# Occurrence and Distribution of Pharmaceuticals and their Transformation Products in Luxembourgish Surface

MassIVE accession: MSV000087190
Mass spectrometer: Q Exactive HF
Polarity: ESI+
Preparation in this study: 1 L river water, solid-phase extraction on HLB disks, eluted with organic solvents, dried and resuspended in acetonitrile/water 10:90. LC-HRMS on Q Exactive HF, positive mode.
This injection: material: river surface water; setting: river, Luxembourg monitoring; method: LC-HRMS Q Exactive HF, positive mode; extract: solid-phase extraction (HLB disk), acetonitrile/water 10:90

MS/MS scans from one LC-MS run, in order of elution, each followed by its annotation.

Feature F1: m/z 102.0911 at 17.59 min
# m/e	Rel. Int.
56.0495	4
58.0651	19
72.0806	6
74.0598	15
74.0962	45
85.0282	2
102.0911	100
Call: Ion formula C5H12NO+; adduct and structure open.
Peak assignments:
  56.0495 = C3H6N+ (loss of C2H6O)
  58.0651 = C3H8N+ (loss of C2H4O)
  72.0806 = C4H10N+ (loss of CH2O)
  74.0598 = C3H8NO+ (loss of C2H4)
  74.0962 = C4H12N+ (loss of CO)
  102.0911 = precursor

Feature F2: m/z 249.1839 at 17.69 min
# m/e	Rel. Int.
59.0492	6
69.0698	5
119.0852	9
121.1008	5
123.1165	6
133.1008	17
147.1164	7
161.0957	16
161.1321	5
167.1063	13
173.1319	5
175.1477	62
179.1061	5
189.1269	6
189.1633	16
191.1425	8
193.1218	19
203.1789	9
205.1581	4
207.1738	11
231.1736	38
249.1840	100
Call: Ion formula C16H25O2+; adduct and structure open.
Peak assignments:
  59.0492 = C3H7O+
  69.0698 = C5H9+
  119.0852 = C9H11+
  121.1008 = C9H13+
  123.1165 = C9H15+
  133.1008 = C10H13+
  147.1164 = C11H15+
  161.0957 = C11H13O+ (loss of C5H12O)
  161.1321 = C12H17+ (loss of C4H8O2)
  167.1063 = C10H15O2+ (loss of C6H10)
  173.1319 = C13H17+ (loss of C3H8O2)
  175.1477 = C13H19+ (loss of C3H6O2)
  179.1061 = C11H15O2+ (loss of C5H10)
  189.1269 = C13H17O+ (loss of C3H8O)
  189.1633 = C14H21+ (loss of C2H4O2)
  191.1425 = C13H19O+ (loss of C3H6O)
  193.1218 = C12H17O2+ (loss of C4H8)
  203.1789 = C15H23+ (loss of CH2O2)
  205.1581 = C14H21O+ (loss of C2H4O)
  207.1738 = C14H23O+ (loss of C2H2O)
  231.1736 = C16H23O+ (loss of H2O)
  249.1840 = precursor

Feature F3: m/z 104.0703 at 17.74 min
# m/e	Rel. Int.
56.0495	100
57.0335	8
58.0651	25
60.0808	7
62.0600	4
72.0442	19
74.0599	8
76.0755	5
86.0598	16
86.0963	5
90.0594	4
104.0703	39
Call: Ion formula C4H10NO2+; adduct and structure open.
Peak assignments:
  56.0495 = C3H6N+ (loss of CH4O2)
  57.0335 = C3H5O+ (loss of CH5NO)
  58.0651 = C3H8N+ (loss of CH2O2)
  60.0808 = C3H10N+ (loss of CO2)
  62.0600 = C2H8NO+ (loss of C2H2O)
  72.0442 = C3H6NO+ (loss of CH4O)
  74.0599 = C3H8NO+ (loss of CH2O)
  76.0755 = C3H10NO+ (loss of CO)
  86.0598 = C4H8NO+ (loss of H2O)
  104.0703 = precursor

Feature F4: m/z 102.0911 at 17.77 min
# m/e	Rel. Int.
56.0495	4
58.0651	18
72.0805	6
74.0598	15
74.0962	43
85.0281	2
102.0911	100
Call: Ion formula C5H12NO+; adduct and structure open.
Peak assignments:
  56.0495 = C3H6N+ (loss of C2H6O)
  58.0651 = C3H8N+ (loss of C2H4O)
  72.0805 = C4H10N+ (loss of CH2O)
  74.0598 = C3H8NO+ (loss of C2H4)
  74.0962 = C4H12N+ (loss of CO)
  102.0911 = precursor

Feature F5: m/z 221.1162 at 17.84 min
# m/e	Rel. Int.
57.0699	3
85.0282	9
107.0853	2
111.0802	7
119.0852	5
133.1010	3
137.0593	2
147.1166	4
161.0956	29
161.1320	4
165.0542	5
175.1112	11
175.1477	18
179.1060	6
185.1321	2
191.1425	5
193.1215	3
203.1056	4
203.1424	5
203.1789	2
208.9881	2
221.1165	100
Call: Ion formula C13H17O3+; adduct and structure open.
Peak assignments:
  57.0699 = C4H9+
  85.0282 = C4H5O2+
  107.0853 = C8H11+
  111.0802 = C7H11O+
  119.0852 = C9H11+
  133.1010 = C10H13+ (loss of C3H4O3)
  137.0593 = C8H9O2+ (loss of C5H8O)
  147.1166 = C11H15+ (loss of C2H2O3)
  161.0956 = C11H13O+ (loss of C2H4O2)
  165.0542 = C9H9O3+ (loss of C4H8)
  175.1112 = C12H15O+ (loss of CH2O2)
  179.1060 = C11H15O2+ (loss of C2H2O)
  193.1215 = C12H17O2+ (loss of CO)
  203.1056 = C13H15O2+ (loss of H2O)
  221.1165 = precursor

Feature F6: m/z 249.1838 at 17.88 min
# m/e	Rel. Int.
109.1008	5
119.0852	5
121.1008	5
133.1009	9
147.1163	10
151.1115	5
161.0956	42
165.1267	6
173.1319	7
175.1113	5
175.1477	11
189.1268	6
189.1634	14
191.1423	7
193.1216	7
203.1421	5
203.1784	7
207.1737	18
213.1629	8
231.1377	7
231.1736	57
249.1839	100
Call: Ion C16H25O2+, likely [M+H]+ of C16H24O2; structure open.
Peak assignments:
  109.1008 = C8H13+
  119.0852 = C9H11+
  121.1008 = C9H13+
  133.1009 = C10H13+
  147.1163 = C11H15+
  151.1115 = C10H15O+ (loss of C6H10O)
  161.0956 = C11H13O+ (loss of C5H12O)
  165.1267 = C11H17O+ (loss of C5H8O)
  173.1319 = C13H17+ (loss of C3H8O2)
  175.1113 = C12H15O+ (loss of C4H10O)
  175.1477 = C13H19+ (loss of C3H6O2)
  189.1268 = C13H17O+ (loss of C3H8O)
  189.1634 = C14H21+ (loss of C2H4O2)
  191.1423 = C13H19O+ (loss of C3H6O)
  193.1216 = C12H17O2+ (loss of C4H8)
  203.1421 = C14H19O+ (loss of C2H6O)
  203.1784 = C15H23+ (loss of CH2O2)
  207.1737 = C14H23O+ (loss of C2H2O)
  213.1629 = C16H21+ (loss of 2 H2O)
  231.1736 = C16H23O+ (loss of H2O)
  249.1839 = precursor

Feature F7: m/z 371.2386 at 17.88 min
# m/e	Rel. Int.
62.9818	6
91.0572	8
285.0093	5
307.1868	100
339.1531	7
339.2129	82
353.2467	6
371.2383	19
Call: No annotation.

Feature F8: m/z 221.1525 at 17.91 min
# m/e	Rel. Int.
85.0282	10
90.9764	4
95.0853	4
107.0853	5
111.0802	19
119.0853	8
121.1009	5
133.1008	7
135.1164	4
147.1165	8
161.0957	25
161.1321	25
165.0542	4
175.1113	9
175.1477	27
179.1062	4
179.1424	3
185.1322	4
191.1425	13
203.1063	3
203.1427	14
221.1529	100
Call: Ion formula C14H21O2+; adduct and structure open.
Peak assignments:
  85.0282 = C4H5O2+
  95.0853 = C7H11+
  107.0853 = C8H11+
  111.0802 = C7H11O+
  119.0853 = C9H11+
  121.1009 = C9H13+
  133.1008 = C10H13+ (loss of C4H8O2)
  135.1164 = C10H15+ (loss of C4H6O2)
  147.1165 = C11H15+ (loss of C3H6O2)
  161.0957 = C11H13O+ (loss of C3H8O)
  161.1321 = C12H17+ (loss of C2H4O2)
  175.1113 = C12H15O+ (loss of C2H6O)
  175.1477 = C13H19+ (loss of CH2O2)
  179.1062 = C11H15O2+ (loss of C3H6)
  179.1424 = C12H19O+ (loss of C2H2O)
  185.1322 = C14H17+ (loss of 2 H2O)
  191.1425 = C13H19O+ (loss of CH2O)
  203.1427 = C14H19O+ (loss of H2O)
  221.1529 = precursor

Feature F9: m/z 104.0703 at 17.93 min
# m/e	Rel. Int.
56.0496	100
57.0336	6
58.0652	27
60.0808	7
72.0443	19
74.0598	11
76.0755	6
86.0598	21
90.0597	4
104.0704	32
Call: Ion formula C4H10NO2+; adduct and structure open.
Peak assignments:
  56.0496 = C3H6N+ (loss of CH4O2)
  57.0336 = C3H5O+ (loss of CH5NO)
  58.0652 = C3H8N+ (loss of CH2O2)
  60.0808 = C3H10N+ (loss of CO2)
  72.0443 = C3H6NO+ (loss of CH4O)
  74.0598 = C3H8NO+ (loss of CH2O)
  76.0755 = C3H10NO+ (loss of CO)
  86.0598 = C4H8NO+ (loss of H2O)
  104.0704 = precursor

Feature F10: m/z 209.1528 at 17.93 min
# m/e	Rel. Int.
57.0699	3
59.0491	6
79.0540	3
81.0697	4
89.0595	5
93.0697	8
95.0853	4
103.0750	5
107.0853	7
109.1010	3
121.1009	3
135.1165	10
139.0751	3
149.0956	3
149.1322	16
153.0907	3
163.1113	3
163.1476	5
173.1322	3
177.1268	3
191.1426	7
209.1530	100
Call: Ion formula C13H21O2+; adduct and structure open.
Peak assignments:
  57.0699 = C4H9+
  59.0491 = C3H7O+
  79.0540 = C6H7+
  81.0697 = C6H9+
  93.0697 = C7H9+
  95.0853 = C7H11+
  103.0750 = C5H11O2+
  107.0853 = C8H11+
  109.1010 = C8H13+
  121.1009 = C9H13+ (loss of C4H8O2)
  135.1165 = C10H15+ (loss of C3H6O2)
  139.0751 = C8H11O2+ (loss of C5H10)
  149.0956 = C10H13O+ (loss of C3H8O)
  149.1322 = C11H17+ (loss of C2H4O2)
  153.0907 = C9H13O2+ (loss of C4H8)
  163.1113 = C11H15O+ (loss of C2H6O)
  163.1476 = C12H19+ (loss of CH2O2)
  173.1322 = C13H17+ (loss of 2 H2O)
  177.1268 = C12H17O+ (loss of CH4O)
  191.1426 = C13H19O+ (loss of H2O)
  209.1530 = precursor

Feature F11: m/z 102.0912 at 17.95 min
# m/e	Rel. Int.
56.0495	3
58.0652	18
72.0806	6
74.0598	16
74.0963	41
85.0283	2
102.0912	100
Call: Ion formula C5H12NO+; adduct and structure open.
Peak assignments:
  56.0495 = C3H6N+ (loss of C2H6O)
  58.0652 = C3H8N+ (loss of C2H4O)
  72.0806 = C4H10N+ (loss of CH2O)
  74.0598 = C3H8NO+ (loss of C2H4)
  74.0963 = C4H12N+ (loss of CO)
  102.0912 = precursor

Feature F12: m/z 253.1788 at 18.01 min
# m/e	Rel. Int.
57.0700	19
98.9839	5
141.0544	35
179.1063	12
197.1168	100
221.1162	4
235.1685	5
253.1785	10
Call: Ion C15H25O3+, likely [M+H]+ of C15H24O3; structure open.
Peak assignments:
  57.0700 = C4H9+
  141.0544 = C7H9O3+
  179.1063 = C11H15O2+ (loss of C4H10O)
  197.1168 = C11H17O3+ (loss of C4H8)
  235.1685 = C15H23O2+ (loss of H2O)
  253.1785 = precursor

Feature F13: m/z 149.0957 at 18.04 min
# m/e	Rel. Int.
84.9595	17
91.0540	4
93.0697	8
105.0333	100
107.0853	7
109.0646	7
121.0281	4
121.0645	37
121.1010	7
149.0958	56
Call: Ion formula C10H13O+; adduct and structure open.
Peak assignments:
  91.0540 = C7H7+ (loss of C3H6O)
  93.0697 = C7H9+ (loss of C3H4O)
  105.0333 = C7H5O+ (loss of C3H8)
  107.0853 = C8H11+ (loss of C2H2O)
  109.0646 = C7H9O+ (loss of C3H4)
  121.0645 = C8H9O+ (loss of C2H4)
  121.1010 = C9H13+ (loss of CO)
  149.0958 = precursor

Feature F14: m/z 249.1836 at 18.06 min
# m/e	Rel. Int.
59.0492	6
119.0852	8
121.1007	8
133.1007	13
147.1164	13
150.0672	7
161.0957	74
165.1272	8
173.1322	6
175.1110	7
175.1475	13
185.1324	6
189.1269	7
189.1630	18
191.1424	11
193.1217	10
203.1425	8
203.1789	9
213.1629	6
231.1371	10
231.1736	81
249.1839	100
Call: Ion C16H25O2+, likely [M+H]+ of C16H24O2; structure open.
Peak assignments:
  59.0492 = C3H7O+
  119.0852 = C9H11+
  121.1007 = C9H13+
  133.1007 = C10H13+
  147.1164 = C11H15+
  161.0957 = C11H13O+ (loss of C5H12O)
  165.1272 = C11H17O+ (loss of C5H8O)
  173.1322 = C13H17+ (loss of C3H8O2)
  175.1110 = C12H15O+ (loss of C4H10O)
  175.1475 = C13H19+ (loss of C3H6O2)
  185.1324 = C14H17+ (loss of C2H8O2)
  189.1269 = C13H17O+ (loss of C3H8O)
  189.1630 = C14H21+ (loss of C2H4O2)
  191.1424 = C13H19O+ (loss of C3H6O)
  193.1217 = C12H17O2+ (loss of C4H8)
  203.1425 = C14H19O+ (loss of C2H6O)
  203.1789 = C15H23+ (loss of CH2O2)
  213.1629 = C16H21+ (loss of 2 H2O)
  231.1736 = C16H23O+ (loss of H2O)
  249.1839 = precursor

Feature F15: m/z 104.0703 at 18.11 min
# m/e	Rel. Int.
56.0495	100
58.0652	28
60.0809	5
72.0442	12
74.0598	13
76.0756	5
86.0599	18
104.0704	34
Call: Ion formula C4H10NO2+; adduct and structure open.
Peak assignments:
  56.0495 = C3H6N+ (loss of CH4O2)
  58.0652 = C3H8N+ (loss of CH2O2)
  60.0809 = C3H10N+ (loss of CO2)
  72.0442 = C3H6NO+ (loss of CH4O)
  74.0598 = C3H8NO+ (loss of CH2O)
  76.0756 = C3H10NO+ (loss of CO)
  86.0599 = C4H8NO+ (loss of H2O)
  104.0704 = precursor

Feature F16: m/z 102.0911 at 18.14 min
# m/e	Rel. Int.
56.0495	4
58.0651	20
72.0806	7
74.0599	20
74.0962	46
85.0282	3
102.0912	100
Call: Ion formula C5H12NO+; adduct and structure open.
Peak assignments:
  56.0495 = C3H6N+ (loss of C2H6O)
  58.0651 = C3H8N+ (loss of C2H4O)
  72.0806 = C4H10N+ (loss of CH2O)
  74.0599 = C3H8NO+ (loss of C2H4)
  74.0962 = C4H12N+ (loss of CO)
  102.0912 = precursor

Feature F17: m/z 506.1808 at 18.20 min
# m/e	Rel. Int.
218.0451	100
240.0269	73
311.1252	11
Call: Not annotated.

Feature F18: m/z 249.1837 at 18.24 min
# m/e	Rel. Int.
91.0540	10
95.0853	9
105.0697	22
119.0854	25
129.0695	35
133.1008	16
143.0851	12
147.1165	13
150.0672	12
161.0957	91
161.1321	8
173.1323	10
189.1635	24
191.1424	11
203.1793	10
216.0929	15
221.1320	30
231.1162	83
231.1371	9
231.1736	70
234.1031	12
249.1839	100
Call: Ion formula C16H25O2+; adduct and structure open.
Peak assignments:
  91.0540 = C7H7+
  95.0853 = C7H11+
  105.0697 = C8H9+
  119.0854 = C9H11+
  129.0695 = C10H9+
  133.1008 = C10H13+
  147.1165 = C11H15+
  150.0672 = C9H10O2+•
  161.0957 = C11H13O+ (loss of C5H12O)
  161.1321 = C12H17+ (loss of C4H8O2)
  173.1323 = C13H17+ (loss of C3H8O2)
  189.1635 = C14H21+ (loss of C2H4O2)
  191.1424 = C13H19O+ (loss of C3H6O)
  203.1793 = C15H23+ (loss of CH2O2)
  231.1736 = C16H23O+ (loss of H2O)
  249.1839 = precursor

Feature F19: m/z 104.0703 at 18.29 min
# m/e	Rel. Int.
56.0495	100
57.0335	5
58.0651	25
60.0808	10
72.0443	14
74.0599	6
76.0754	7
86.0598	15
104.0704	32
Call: Ion formula C4H10NO2+; adduct and structure open.
Peak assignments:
  56.0495 = C3H6N+ (loss of CH4O2)
  57.0335 = C3H5O+ (loss of CH5NO)
  58.0651 = C3H8N+ (loss of CH2O2)
  60.0808 = C3H10N+ (loss of CO2)
  72.0443 = C3H6NO+ (loss of CH4O)
  74.0599 = C3H8NO+ (loss of CH2O)
  76.0754 = C3H10NO+ (loss of CO)
  86.0598 = C4H8NO+ (loss of H2O)
  104.0704 = precursor

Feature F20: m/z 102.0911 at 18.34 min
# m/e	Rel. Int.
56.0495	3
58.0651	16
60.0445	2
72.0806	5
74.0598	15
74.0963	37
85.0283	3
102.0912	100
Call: Ion formula C5H12NO+; adduct and structure open.
Peak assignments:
  56.0495 = C3H6N+ (loss of C2H6O)
  58.0651 = C3H8N+ (loss of C2H4O)
  60.0445 = C2H6NO+ (loss of C3H6)
  72.0806 = C4H10N+ (loss of CH2O)
  74.0598 = C3H8NO+ (loss of C2H4)
  74.0963 = C4H12N+ (loss of CO)
  102.0912 = precursor
